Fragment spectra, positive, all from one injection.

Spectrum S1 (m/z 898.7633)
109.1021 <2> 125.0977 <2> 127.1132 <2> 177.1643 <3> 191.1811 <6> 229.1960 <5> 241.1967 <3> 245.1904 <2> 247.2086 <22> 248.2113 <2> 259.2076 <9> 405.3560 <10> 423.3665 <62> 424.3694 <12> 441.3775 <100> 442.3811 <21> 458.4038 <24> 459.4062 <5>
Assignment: C60H100NO4+; most likely C30H48O2 as [2M+NH4]+. No structure assigned. Another ion of the same compound would help confirm this. Confidence 0.92. Retention time: 846 s.
Fragment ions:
- 458.4038 = C30H52NO2+
- 259.2076 = C18H27O+
- 229.1960 = C17H25+
- 191.1811 = C14H23+

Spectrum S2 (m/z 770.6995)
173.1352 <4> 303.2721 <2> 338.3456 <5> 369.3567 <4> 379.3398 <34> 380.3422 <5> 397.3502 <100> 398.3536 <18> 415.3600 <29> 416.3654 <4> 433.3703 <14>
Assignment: Unknown. Retention time: 854 s.

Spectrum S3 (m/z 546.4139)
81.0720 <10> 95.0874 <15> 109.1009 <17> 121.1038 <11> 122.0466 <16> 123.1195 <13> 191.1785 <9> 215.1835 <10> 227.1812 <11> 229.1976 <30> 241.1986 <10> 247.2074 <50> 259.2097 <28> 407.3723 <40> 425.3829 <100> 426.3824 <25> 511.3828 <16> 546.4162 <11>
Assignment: Composition C33H56NO5+; not identified further. Confidence 0.98. Retention time: 866 s.
Fragment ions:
- 546.4162 = C33H56NO5+ (precursor)
- 511.3828 = C33H51O4+ (loss of H2O + NH3)
- 247.2074 = C17H27O+
- 227.1812 = C17H23+
- 191.1785 = C14H23+
- 109.1009 = C8H13+

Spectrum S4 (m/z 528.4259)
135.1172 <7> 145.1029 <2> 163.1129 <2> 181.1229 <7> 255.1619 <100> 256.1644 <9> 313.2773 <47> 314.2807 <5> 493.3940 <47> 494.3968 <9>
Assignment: Composition C30H58NO6+; not identified further. Class: Glycerolipids. Confidence 0.99. Retention time: 866 s.
Fragment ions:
- 181.1229 = C11H17O2+

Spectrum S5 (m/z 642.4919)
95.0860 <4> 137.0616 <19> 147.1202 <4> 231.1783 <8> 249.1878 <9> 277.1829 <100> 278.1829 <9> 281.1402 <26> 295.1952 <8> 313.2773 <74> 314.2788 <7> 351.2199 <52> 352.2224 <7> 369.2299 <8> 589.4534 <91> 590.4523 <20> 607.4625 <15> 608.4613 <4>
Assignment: Composition C36H68NO8+; not identified further. Confidence 0.91. Retention time: 874 s.
Fragment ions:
- 607.4625 = C36H63O7+ (loss of H2O + NH3)
- 369.2299 = C20H33O6+
- 95.0860 = C7H11+

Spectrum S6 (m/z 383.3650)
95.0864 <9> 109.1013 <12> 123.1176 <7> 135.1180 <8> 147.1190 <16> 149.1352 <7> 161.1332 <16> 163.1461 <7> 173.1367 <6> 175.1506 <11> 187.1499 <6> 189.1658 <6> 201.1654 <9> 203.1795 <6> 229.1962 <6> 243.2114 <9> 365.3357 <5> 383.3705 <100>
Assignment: Composition C28H47+; not identified further. Class: Steroids and steroid derivatives. Confidence 1.00. Retention time: 901 s.
Fragment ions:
- 383.3705 = C28H47+ (precursor)
- 243.2114 = C18H27+ (loss of C10H20)
- 229.1962 = C17H25+ (loss of C11H22)
- 203.1795 = C15H23+ (loss of C13H24)
- 201.1654 = C15H21+ (loss of C13H26)
- 187.1499 = C14H19+ (loss of C14H28)
- 109.1013 = C8H13+
- 95.0864 = C7H11+
Ranked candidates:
- Campesterol, CC(C)C(C)CCC(C)C1CCC2C3CC=C4CC(O)CCC4(C)C3CCC12C as [M+H-H2O]+ 30%
- 6alpha-hydroxycampestanol, CC(C)C(C)CCC(C)C1CCC2C3CC(O)C4CC(O)CCC4(C)C3CCC12C as [M+H-2H2O]+ 4%
- other 66%

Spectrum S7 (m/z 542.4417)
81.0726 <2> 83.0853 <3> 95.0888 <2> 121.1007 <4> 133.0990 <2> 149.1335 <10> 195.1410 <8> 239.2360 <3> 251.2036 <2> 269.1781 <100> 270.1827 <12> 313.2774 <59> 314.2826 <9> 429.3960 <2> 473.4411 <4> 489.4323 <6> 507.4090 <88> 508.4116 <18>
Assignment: Composition C31H60NO6+; not identified further. Class: Glycerolipids. Confidence 1.00. Retention time: 902 s.
Fragment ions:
- 507.4090 = C31H55O5+ (loss of H2O + NH3)

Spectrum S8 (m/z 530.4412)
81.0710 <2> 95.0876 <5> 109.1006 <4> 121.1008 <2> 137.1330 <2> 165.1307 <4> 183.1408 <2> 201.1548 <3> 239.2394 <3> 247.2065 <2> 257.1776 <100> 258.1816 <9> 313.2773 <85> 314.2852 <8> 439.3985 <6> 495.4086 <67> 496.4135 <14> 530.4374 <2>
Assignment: Composition C30H60NO6+; not identified further. Class: Glycerolipids. Confidence 0.99. Retention time: 903 s.
Fragment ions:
- 530.4374 = C30H60NO6+ (precursor)
- 495.4086 = C30H55O5+ (loss of H2O + NH3)

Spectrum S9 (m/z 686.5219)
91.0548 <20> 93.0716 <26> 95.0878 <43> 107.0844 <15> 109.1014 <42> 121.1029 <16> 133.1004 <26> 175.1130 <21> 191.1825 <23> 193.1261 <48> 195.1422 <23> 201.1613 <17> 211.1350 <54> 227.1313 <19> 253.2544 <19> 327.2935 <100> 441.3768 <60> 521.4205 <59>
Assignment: No annotation. Retention time: 904 s.

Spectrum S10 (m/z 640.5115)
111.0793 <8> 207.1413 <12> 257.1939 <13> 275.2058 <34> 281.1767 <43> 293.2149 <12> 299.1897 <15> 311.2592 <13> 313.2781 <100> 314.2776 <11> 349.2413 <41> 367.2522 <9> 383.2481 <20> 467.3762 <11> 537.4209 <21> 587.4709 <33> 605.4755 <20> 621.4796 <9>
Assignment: Composition C37H70NO7+; not identified further. Confidence 0.97. Retention time: 914 s.
Fragment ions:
- 605.4755 = C37H65O6+ (loss of H2O + NH3)
- 587.4709 = C37H63O5+ (loss of 2 H2O + NH3)
- 467.3762 = C28H51O5+ (loss of C9H19NO2)
- 311.2592 = C19H35O3+
- 111.0793 = C7H11O+

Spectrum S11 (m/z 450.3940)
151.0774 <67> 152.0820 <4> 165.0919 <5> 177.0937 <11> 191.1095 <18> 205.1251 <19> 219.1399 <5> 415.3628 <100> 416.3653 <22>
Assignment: Unassigned. Retention time: 943 s.

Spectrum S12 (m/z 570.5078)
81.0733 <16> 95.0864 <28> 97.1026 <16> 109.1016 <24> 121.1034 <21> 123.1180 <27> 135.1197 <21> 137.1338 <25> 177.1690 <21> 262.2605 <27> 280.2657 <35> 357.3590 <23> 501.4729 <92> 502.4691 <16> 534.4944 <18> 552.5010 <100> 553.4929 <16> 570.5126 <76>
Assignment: Best ion formula, uncertain: C34H68NO5+. Confidence 0.78. Retention time: 948 s.
Fragment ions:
- 570.5126 = C34H68NO5+ (precursor)
- 552.5010 = C34H66NO4+ (loss of H2O)
- 280.2657 = C18H34NO+
- 137.1338 = C10H17+
- 109.1016 = C8H13+
- 97.1026 = C7H13+
- 95.0864 = C7H11+

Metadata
Source given for the study: eudicotyledons
MS platform: Maxis II q-TOF
Preparation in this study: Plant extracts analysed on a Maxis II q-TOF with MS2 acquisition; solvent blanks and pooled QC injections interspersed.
Dataset: Various plant parts
Tags: Euphorbia, LC-MS
MassIVE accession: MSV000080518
